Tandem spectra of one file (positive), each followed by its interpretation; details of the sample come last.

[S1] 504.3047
above 30% of base peak	461.264 [C21H43NaO7P+ (loss of C2H5N)]
10-30%	341.305 [C21H41O3+ (loss of C2H7NNaO4P)] / 443.253 [C21H41NaO6P+ (loss of C2H7NO)]
below 10%	104.107 [C5H14NO+] / 120.966 / 145.998 [C2H6NNaO3P+] / 164.008 [C2H8NNaO4P+] / 195.002 [C3H9NaO6P+] / 311.294 / 381.296 [C21H42NaO4+ (loss of C2H6NO3P)] / 445.269 [C21H43NaO6P+ (loss of C2H5NO)] / 504.303 [C23H48NNaO7P+ (precursor)]
Annotation: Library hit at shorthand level: LPE 18:0 | C23H48NO7P | [M+Na]+. Belongs to lysophosphatidylethanolamine. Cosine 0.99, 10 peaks. Retention 22.6 min.

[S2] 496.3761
above 30% of base peak	104.107 [C5H14NO+] / 496.376 [C25H55NO6P+ (precursor)]
10-30%	184.073 [C5H15NO4P+]
below 10%	125.000 / 133.086 / 167.980 / 336.024 / 364.020 / 435.224
Annotation: Composition C25H55NO6P+; not identified further. Class: Glycerophospholipids. Estimated probability 0.99. Retention 22.7 min.

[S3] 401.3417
above 30% of base peak	255.210 [C19H27+ (loss of C8H18O2)] / 273.221 [C19H29O+ (loss of C8H16O)] / 383.330 [C27H43O+ (loss of H2O)] / 401.340 [C27H45O2+ (precursor)]
10-30%	127.111 [C8H15O+] / 187.148 [C14H19+] / 241.195 [C18H25+ (loss of C9H20O2)] / 259.206 [C18H27O+ (loss of C9H18O)] / 365.319 [C27H41+ (loss of 2 H2O)]
below 10%	95.086 [C7H11+] / 109.101 [C8H13+] / 111.117 [C8H15+] / 161.132 [C12H17+] / 213.163 [C16H21+ (loss of C11H24O2)] / 227.179 [C17H23+ (loss of C10H22O2)] / 249.221 [C17H29O+ (loss of C10H16O)] / 312.298 / 361.962
Annotation: Composition C27H45O2+; not identified further. Class: Steroids and steroid derivatives. Estimated probability 1.00. Retention 22.9 min.

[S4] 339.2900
above 30% of base peak	339.290 [C21H39O3+ (precursor)]
10-30%	95.086 [C7H11+] / 97.101 [C7H13+] / 109.101 [C8H13+] / 121.101 [C9H13+] / 135.117 [C10H15+] / 265.252 [C18H33O+ (loss of C3H6O2)]
below 10%	93.070 [C7H9+] / 107.086 [C8H11+] / 111.117 [C8H15+] / 123.117 [C9H15+] / 125.096 [C8H13O+] / 139.112 [C9H15O+] / 149.132 [C11H17+ (loss of C10H22O3)] / 151.148 [C11H19+ (loss of C10H20O3)] / 163.148 [C12H19+ (loss of C9H20O3)] / 165.164 [C12H21+ (loss of C9H18O3)] / 247.242 [C18H31+ (loss of C3H8O3)]
Annotation: MG 18:1, C21H40O4, [M+H-H2O]+ (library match). Belongs to monoacylglycerol. Retention 23.4 min.

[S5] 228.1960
above 30% of base peak	95.086 [C7H11+ (loss of C6H15NO2)] / 109.101 [C8H13+ (loss of C5H13NO2)] / 175.148 [C13H19+ (loss of 2 H2O + NH3)] / 193.159 [C13H21O+ (loss of H2O + NH3)] / 210.185 [C13H24NO+ (loss of H2O)] / 228.196 [C13H26NO2+ (precursor)]
10-30%	97.101 [C7H13+ (loss of C6H13NO2)] / 119.086 [C9H11+ (loss of C4H15NO2)] / 133.101 [C10H13+ (loss of C3H13NO2)] / 137.096 / 151.148 [C11H19+ (loss of C2H7NO2)] / 211.169 [C13H23O2+ (loss of NH3)]
below 10%	93.070 [C7H9+ (loss of C6H17NO2)] / 111.081 [C7H11O+ (loss of C6H15NO)] / 123.117 [C9H15+ (loss of C4H11NO2)] / 135.117 [C10H15+ (loss of C3H11NO2)] / 147.117 [C11H15+ (loss of C2H11NO2)] / 149.133 [C11H17+ (loss of C2H9NO2)]
Annotation: Composition C13H26NO2+; not identified further. Class: Fatty Acyls. Estimated probability 1.00. Retention 24.4 min.

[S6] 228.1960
above 30% of base peak	95.086 [C7H11+ (loss of C6H15NO2)] / 109.101 [C8H13+ (loss of C5H13NO2)] / 175.148 [C13H19+ (loss of 2 H2O + NH3)] / 193.158 [C13H21O+ (loss of H2O + NH3)] / 210.185 [C13H24NO+ (loss of H2O)] / 228.196 [C13H26NO2+ (precursor)]
10-30%	97.101 [C7H13+ (loss of C6H13NO2)] / 119.086 [C9H11+ (loss of C4H15NO2)] / 133.101 [C10H13+ (loss of C3H13NO2)] / 137.096 / 147.117 [C11H15+ (loss of C2H11NO2)] / 151.148 [C11H19+ (loss of C2H7NO2)] / 211.169 [C13H23O2+ (loss of NH3)]
below 10%	93.070 [C7H9+ (loss of C6H17NO2)] / 111.080 [C7H11O+ (loss of C6H15NO)] / 123.117 [C9H15+ (loss of C4H11NO2)] / 135.117 [C10H15+ (loss of C3H11NO2)] / 149.132 [C11H17+ (loss of C2H9NO2)]
Annotation: Composition C13H26NO2+; not identified further. Class: Fatty Acyls. Estimated probability 1.00. Retention 25.7 min.

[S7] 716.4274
above 30% of base peak	184.073 [C5H15NO4P+] / 191.143 [C13H19O+] / 511.088
10-30%	151.075 [C9H11O2+] / 207.138 [C13H19O2+] / 330.961 / 509.091 / 510.093 / 529.099
below 10%	95.086 [C7H11+] / 133.086 / 135.081 [C9H11O+] / 149.096 [C10H13O+] / 219.174 [C15H23O+] / 369.225 / 495.057 / 527.103 / 528.105
Annotation: [M+H]+ of PC 32:9, C40H62NO8P (rule-based lipid annotation). Retention 26.2 min.

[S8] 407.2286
above 30% of base peak	111.117 [C8H15+] / 136.972 [C3H5O2S2+]
10-30%	164.967 [C4H5O3S2+] / 182.978 [C4H7O4S2+]
below 10%	106.962 [C2H3OS2+] / 108.978 [C2H5OS2+] / 109.102 / 113.133 / 129.126 / 177.162 / 179.108 / 249.098 / 295.104 [C12H23O4S2+ (loss of C8H16)] / 346.307 / 351.037
Annotation: Ion C20H39O4S2+, likely [M+H]+ of C20H38O4S2; structure open. Estimated probability 0.97. Retention 27.4 min.
Ranked candidates for C20H38O4S2 [M+H]+: CCCCC(CC)COC(=O)CSSCC(=O)OCC(CC)CCCC, p=14%; CC(C)CCCCCOC(=O)CSSCC(=O)OCCCCCC(C)C, p=12%; octyl 2-[(2-octoxy-2-oxoethyl)disulfanyl]acetate, CCCCCCCCOC(=O)CSSCC(=O)OCCCCCCCC, p=6%; none of these, p=68%

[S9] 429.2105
above 30% of base peak	98.984 / 208.953 / 429.210 [C20H38NaO4S2+ (precursor)]
below 10%	149.045 [C6H13S2+] / 172.976 / 317.085 [C12H22NaO4S2+ (loss of C8H16)] / 318.922 / 341.018 / 359.028 / 361.962 / 370.963 / 371.959
Annotation: Ion C20H38NaO4S2+, likely [M+Na]+ of C20H38O4S2; structure open. Another ion of the same compound would help confirm this. Estimated probability 0.90. Retention 27.6 min.

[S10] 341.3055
above 30% of base peak	341.305 [C21H41O3+ (precursor)]
10-30%	95.086 [C7H11+] / 285.279 [C18H37O2+ (loss of C3H4O)]
below 10%	97.101 [C7H13+] / 103.076 [C5H11O2+] / 109.101 [C8H13+] / 111.117 [C8H15+] / 117.091 [C6H13O2+] / 123.117 [C9H15+] / 125.132 [C9H17+] / 135.117 [C10H15+] / 137.133 [C10H17+] / 151.148 [C11H19+ (loss of C10H22O3)] / 173.154 [C10H21O2+ (loss of C11H20O)] / 249.259 / 267.267 [C18H35O+ (loss of C3H6O2)] / 324.986
Annotation: Composition C21H41O3+; not identified further. Class: Glycerolipids. Estimated probability 1.00. Retention 28.0 min.

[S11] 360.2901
above 30% of base peak	91.054 [C7H7+] / 93.070 [C7H9+] / 105.070 [C8H9+] / 107.085 [C8H11+] / 119.085 [C9H11+] / 121.101 [C9H13+] / 131.085 [C10H11+] / 133.101 [C10H13+] / 145.101 [C11H13+] / 147.116 [C11H15+] / 268.299 / 320.854
10-30%	95.086 [C7H11+] / 117.069 [C9H9+] / 135.116 / 159.117 [C12H15+] / 171.116 [C13H15+ (loss of C10H23NO2)] / 173.132 [C13H17+ (loss of C10H21NO2)]
Annotation: Composition C23H38NO2+; not identified further. Estimated probability 0.94. Retention 28.2 min.

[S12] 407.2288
above 30% of base peak	111.117 [C8H15+] / 136.973 [C3H5O2S2+]
10-30%	164.967 [C4H5O3S2+] / 182.978 [C4H7O4S2+]
below 10%	92.983 / 106.962 [C2H3OS2+] / 107.965 / 108.978 [C2H5OS2+] / 120.978 / 155.817 / 249.096 / 295.104 / 304.947 / 318.042 / 335.003
Annotation: Ion C20H39O4S2+, likely [M+H]+ of C20H38O4S2; structure open. Estimated probability 0.97. Retention 28.5 min.
Ranked candidates for C20H38O4S2 [M+H]+: CCCCC(CC)COC(=O)CSSCC(=O)OCC(CC)CCCC, p=14%; CC(C)CCCCCOC(=O)CSSCC(=O)OCCCCCC(C)C, p=12%; octyl 2-[(2-octoxy-2-oxoethyl)disulfanyl]acetate, CCCCCCCCOC(=O)CSSCC(=O)OCCCCCCCC, p=6%; none of these, p=68%

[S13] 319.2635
above 30% of base peak	319.263 [C21H35O2+ (precursor)]
10-30%	121.101 [C9H13+ (loss of C12H22O2)] / 245.226 [C18H29+ (loss of C3H6O2)] / 269.226 [C20H29+ (loss of CH6O2)] / 287.237 [C20H31O+ (loss of CH4O)]
below 10%	95.086 [C7H11+] / 135.117 [C10H15+ (loss of C11H20O2)] / 149.133 [C11H17+ (loss of C10H18O2)] / 163.148 [C12H19+ (loss of C9H16O2)] / 177.164 [C13H21+ (loss of C8H14O2)] / 189.127 [C13H17O+ (loss of C8H18O)] / 191.179 [C14H23+ (loss of C7H12O2)] / 203.143 [C14H19O+ (loss of C7H16O)] / 203.179 [C15H23+ (loss of C6H12O2)] / 221.154 [C14H21O2+ (loss of C7H14)] / 235.169 [C15H23O2+ (loss of C6H12)] / 249.185 [C16H25O2+ (loss of C5H10)] / 259.242 [C19H31+ (loss of C2H4O2)]
Annotation: [M+H]+ of FA 20:4 methyl ester, C21H34O2; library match, given at the level the spectrum supports. Belongs to fatty acid ester. Retention 29.5 min.

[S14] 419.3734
above 30% of base peak	101.060 [C5H9O2+] / 115.076 [C6H11O2+] / 119.070 [C5H11O3+] / 131.070 [C6H11O3+] / 133.086 / 149.023 / 149.081 [C6H13O4+] / 167.091 [C6H15O5+]
10-30%	93.055 [C3H9O3+] / 97.101 [C7H13+]
below 10%	91.065 / 99.118 / 103.084 / 105.055 [C4H9O3+] / 111.116 [C8H15+] / 129.992 / 165.114
Annotation: Ion C24H51O5+, likely [M+H]+ of C24H50O5; structure open. Class: Glycerolipids. Estimated probability 0.93. Retention 30.4 min.
Ranked candidates for C24H50O5 [M+H]+: CC(C)CCCCCCCCCCCCCCCOCC(O)COCC(O)CO, p=17%; CCCCCCC(C)CCCCCCCCCCOCC(O)COCC(O)CO, p=10%; 3-(2-hydroxy-3-octadecoxypropoxy)propane-1,2-diol, CCCCCCCCCCCCCCCCCCOCC(O)COCC(O)CO, p=8%; none of these, p=65%

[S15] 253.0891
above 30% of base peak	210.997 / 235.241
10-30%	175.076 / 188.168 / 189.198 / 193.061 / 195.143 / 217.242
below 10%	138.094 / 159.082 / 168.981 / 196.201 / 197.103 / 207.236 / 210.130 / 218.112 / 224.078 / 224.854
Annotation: Not annotated. Retention 30.9 min.

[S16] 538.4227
above 30% of base peak	104.107 [C5H14NO+] / 538.422 [C28H61NO6P+ (precursor)]
10-30%	184.073 [C5H15NO4P+]
below 10%	125.000 / 149.045 / 167.979 / 281.051 / 283.048 / 299.061 / 300.062 / 301.058 / 417.034 / 477.271 / 495.285
Annotation: Ion C28H61NO6P+, likely [M+H]+ of C28H60NO6P; structure open. Estimated probability 0.98. Retention 30.9 min.

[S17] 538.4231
above 30% of base peak	104.107 [C5H14NO+] / 538.423 [C28H61NO6P+ (precursor)]
10-30%	184.073 [C5H15NO4P+]
below 10%	125.000 / 149.045 / 281.051 / 283.048 / 299.062 / 300.060 / 301.059 / 346.973 / 417.035 / 419.852 / 478.864
Annotation: Ion C28H61NO6P+, likely [M+H]+ of C28H60NO6P; structure open. Estimated probability 0.96. Retention 32.0 min.

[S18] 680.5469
above 30% of base peak	262.253 [C18H32N+]
10-30%	250.253 [C17H32N+] / 280.263 [C18H34NO+]
below 10%	184.073 / 256.263 / 264.268 / 502.498
Annotation: Ion C40H74NO7+, likely [M+H-H2O]+ of C40H75NO8; structure open. Class: Sphingolipids. Estimated probability 0.98. Retention 32.3 min.

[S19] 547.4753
above 30% of base peak	95.086 [C7H11+] / 109.101 [C8H13+] / 121.101 [C9H13+] / 135.117 [C10H15+] / 547.472 [C35H63O4+ (precursor)]
10-30%	93.070 [C7H9+] / 97.101 [C7H13+] / 107.085 [C8H11+] / 111.117 [C8H15+] / 123.117 [C9H15+] / 137.132 [C10H17+] / 149.133 [C11H17+] / 219.210 [C16H27+] / 237.221 [C16H29O+]
below 10%	133.086 / 163.148 [C12H19+] / 209.189 [C14H25O+] / 265.252 [C18H33O+]
Annotation: Ion C35H63O4+, likely [M+H-H2O]+ of C35H64O5; structure open. Class: Glycerolipids. Estimated probability 0.90. Retention 32.9 min.

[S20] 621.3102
above 30% of base peak	509.185 [C25H35O7P2+ (loss of C8H16)] / 621.310 [C33H51O7P2+ (precursor)]
10-30%	215.143 [C15H19O+] / 223.051 [C11H12O3P+] / 271.205 [C19H27O+] / 279.114 [C15H20O3P+] / 335.177 [C19H28O3P+] / 433.154 [C19H31O7P2+ (loss of C14H20)] / 453.123 [C21H27O7P2+ (loss of C12H24)]
below 10%	147.117 [C11H15+] / 159.080 [C11H11O+] / 193.041 / 213.163 [C16H21+] / 243.174 [C17H23O+] / 244.997 [C5H11O7P2+] / 377.091 [C15H23O7P2+] / 397.058 [C17H19O7P2+] / 565.247 [C29H43O7P2+ (loss of C4H8)]
Annotation: Ion C33H51O7P2+, likely [M+H]+ of C33H50O7P2; structure open. Class: Benzene and substituted derivatives. Estimated probability 0.96. Retention 34.0 min.
Ranked candidates for C33H50O7P2 [M+H]+: CC(C)(C)c1ccc(OP2OCC3(CO2)COP(=O)(Oc2ccc(C(C)(C)C)cc2C(C)(C)C)OC3)c(C(C)(C)C)c1, p=30%; CC(C)(C)c1ccc(OP2(=O)OCC3(CO2)COP(=O)(c2ccc(C(C)(C)C)cc2C(C)(C)C)OC3)c(C(C)(C)C)c1 (in silico), p=4%; none of these, p=66%

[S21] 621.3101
above 30% of base peak	509.185 [C25H35O7P2+ (loss of C8H16)] / 621.310 [C33H51O7P2+ (precursor)]
10-30%	215.143 [C15H19O+] / 223.052 [C11H12O3P+] / 271.205 [C19H27O+] / 279.114 [C15H20O3P+] / 335.177 [C19H28O3P+] / 433.154 [C19H31O7P2+ (loss of C14H20)] / 453.123 [C21H27O7P2+ (loss of C12H24)]
below 10%	147.117 [C11H15+] / 159.080 [C11H11O+] / 193.041 / 213.164 [C16H21+] / 243.174 [C17H23O+] / 244.997 [C5H11O7P2+] / 377.091 [C15H23O7P2+] / 397.059 [C17H19O7P2+] / 565.247 [C29H43O7P2+ (loss of C4H8)]
Annotation: Ion C33H51O7P2+, likely [M+H]+ of C33H50O7P2; structure open. Class: Benzene and substituted derivatives. Estimated probability 0.96. Retention 35.0 min.
Ranked candidates for C33H50O7P2 [M+H]+: CC(C)(C)c1ccc(OP2OCC3(CO2)COP(=O)(Oc2ccc(C(C)(C)C)cc2C(C)(C)C)OC3)c(C(C)(C)C)c1, p=30%; CC(C)(C)c1ccc(OP2(=O)OCC3(CO2)COP(=O)(c2ccc(C(C)(C)C)cc2C(C)(C)C)OC3)c(C(C)(C)C)c1 (in silico), p=4%; none of these, p=66%

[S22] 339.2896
above 30% of base peak	339.289 [C21H39O3+ (precursor)]
10-30%	95.086 [C7H11+] / 97.101 [C7H13+] / 109.101 [C8H13+] / 121.101 [C9H13+] / 135.117 [C10H15+]
below 10%	93.070 [C7H9+] / 97.065 [C6H9O+] / 107.086 [C8H11+] / 111.117 [C8H15+] / 123.117 [C9H15+] / 125.096 [C8H13O+] / 149.132 [C11H17+ (loss of C10H22O3)] / 163.148 [C12H19+ (loss of C9H20O3)] / 247.242 [C18H31+ (loss of C3H8O3)] / 265.252 [C18H33O+ (loss of C3H6O2)] / 304.307 / 322.318
Annotation: Composition C21H39O3+; not identified further. Estimated probability 1.00. Retention 36.3 min.

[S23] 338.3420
above 30% of base peak	338.341 [C22H44NO+ (precursor)]
10-30%	97.101 [C7H13+] / 111.117 [C8H15+] / 135.117 [C10H15+] / 303.304 [C22H39+ (loss of H2O + NH3)] / 321.315 [C22H41O+ (loss of NH3)]
below 10%	95.086 [C7H11+] / 100.076 [C5H10NO+] / 109.101 [C8H13+] / 111.081 [C7H11O+] / 114.091 [C6H12NO+] / 121.101 [C9H13+] / 123.117 [C9H15+] / 125.096 [C8H13O+] / 128.107 [C7H14NO+] / 142.122 [C8H16NO+ (loss of C14H28)] / 149.132 [C11H17+ (loss of C11H27NO)] / 163.148 [C12H19+ (loss of C10H25NO)]
Annotation: Ion C22H44NO+, likely [M+H]+ of C22H43NO; structure open. Class: Fatty Acyls. Estimated probability 0.97. Retention 36.4 min.

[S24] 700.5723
above 30% of base peak	184.073 / 264.268 [C18H34N+]
below 10%	112.059 / 120.141 / 166.081 / 203.237 / 236.292 / 246.920 / 252.269 [C17H34N+] / 279.171 / 281.960 / 282.278 [C18H36NO+] / 340.281 / 384.361 / 408.167 / 435.675 / 440.416 / 668.542
Annotation: HexCer 18:1;O2/16:0, C40H77NO8, [M+H]+; hexosylceramide by its class-specific fragments. Retention 36.4 min.

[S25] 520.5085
above 30% of base peak	264.268 [C18H34N+]
10-30%	252.268 [C17H34N+] / 282.279 [C18H36NO+]
below 10%	133.086 / 177.112 / 256.264 / 431.049 / 502.497 / 520.511 [C34H66NO2+ (precursor)]
Annotation: ceramide; Cer 18:1;O2/16:0; C34H67NO3; [M+H-H2O]+. Retention 36.6 min.

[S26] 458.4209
above 30% of base peak	174.149 [C9H20NO2+] / 325.310 [C21H41O2+ (loss of C6H15NO2)] / 458.420 [C27H56NO4+ (precursor)]
below 10%	98.096 / 116.107 / 156.138 [C9H18NO+] / 440.410 [C27H54NO3+ (loss of H2O)]
Annotation: Ion C27H56NO4+, likely [M+H]+ of C27H55NO4; structure open. Class: Fatty Acyls. Estimated probability 0.94. Retention 37.0 min.
Ranked candidates for C27H55NO4 [M+H]+: CCCCCCCCCCCCCCCCCC(=O)OC(C)CN(CC(C)O)CC(C)O (in silico), p=10%; none of these, p=90%

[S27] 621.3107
above 30% of base peak	621.310 [C33H51O7P2+ (precursor)]
10-30%	271.205 [C19H27O+] / 279.114 [C15H20O3P+] / 335.177 [C19H28O3P+] / 433.154 [C19H31O7P2+ (loss of C14H20)] / 453.122 [C21H27O7P2+ (loss of C12H24)] / 509.185 [C25H35O7P2+ (loss of C8H16)]
below 10%	147.117 [C11H15+] / 159.080 [C11H11O+] / 193.041 / 213.164 [C16H21+] / 215.143 [C15H19O+] / 223.051 [C11H12O3P+] / 243.174 [C17H23O+] / 244.997 [C5H11O7P2+] / 321.029 [C11H15O7P2+] / 377.090 [C15H23O7P2+] / 565.252
Annotation: Ion C33H51O7P2+, likely [M+H]+ of C33H50O7P2; structure open. Class: Benzene and substituted derivatives. Estimated probability 0.96. Retention 37.2 min.
Ranked candidates for C33H50O7P2 [M+H]+: CC(C)(C)c1ccc(OP2OCC3(CO2)COP(=O)(Oc2ccc(C(C)(C)C)cc2C(C)(C)C)OC3)c(C(C)(C)C)c1, p=30%; CC(C)(C)c1ccc(OP2(=O)OCC3(CO2)COP(=O)(c2ccc(C(C)(C)C)cc2C(C)(C)C)OC3)c(C(C)(C)C)c1 (in silico), p=4%; none of these, p=66%

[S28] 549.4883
above 30% of base peak	95.086 [C7H11+] / 109.101 [C8H13+] / 549.488 [C35H65O4+ (precursor)]
10-30%	97.101 [C7H13+] / 111.117 [C8H15+] / 121.101 [C9H13+] / 123.117 [C9H15+] / 135.117 [C10H15+] / 137.132 [C10H17+] / 149.132 [C11H17+] / 211.205 [C14H27O+] / 265.252 [C18H33O+]
below 10%	93.070 [C7H9+] / 107.086 [C8H11+] / 151.148 [C11H19+] / 237.221 [C16H29O+] / 239.237 [C16H31O+] / 247.243 [C18H31+]
Annotation: Ion C35H65O4+, likely [M+H-H2O]+ of C35H66O5; structure open. Class: Glycerolipids. Estimated probability 0.91. Retention 37.3 min.

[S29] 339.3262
above 30% of base peak	95.086 [C7H11+] / 97.101 [C7H13+] / 109.101 [C8H13+] / 111.117 [C8H15+] / 123.117 [C9H15+] / 267.268 [C18H35O+ (loss of C4H8O)]
10-30%	121.101 [C9H13+] / 135.117 [C10H15+] / 137.133 [C10H17+] / 149.132 [C11H17+ (loss of C11H26O2)] / 247.242 / 265.252 [C18H33O+ (loss of C4H10O)]
below 10%	93.070 [C7H9+] / 107.085 [C8H11+] / 139.112 [C9H15O+] / 151.148 [C11H19+ (loss of C11H24O2)] / 163.149 [C12H19+ (loss of C10H24O2)] / 249.258 [C18H33+ (loss of C4H10O2)]
Annotation: Ion C22H43O2+, likely [M+H]+ of C22H42O2; structure open. Estimated probability 0.70. Retention 37.4 min.

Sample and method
Organism: Homo sapiens
Instrument: LTQ Orbitrap Velos
Method: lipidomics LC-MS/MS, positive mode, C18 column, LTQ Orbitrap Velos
Treatment: mock infection
Material: cultured lung cells, lipid extract
Extract: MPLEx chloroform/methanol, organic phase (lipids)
Time: 48 h
Strain: Calu-3
Study: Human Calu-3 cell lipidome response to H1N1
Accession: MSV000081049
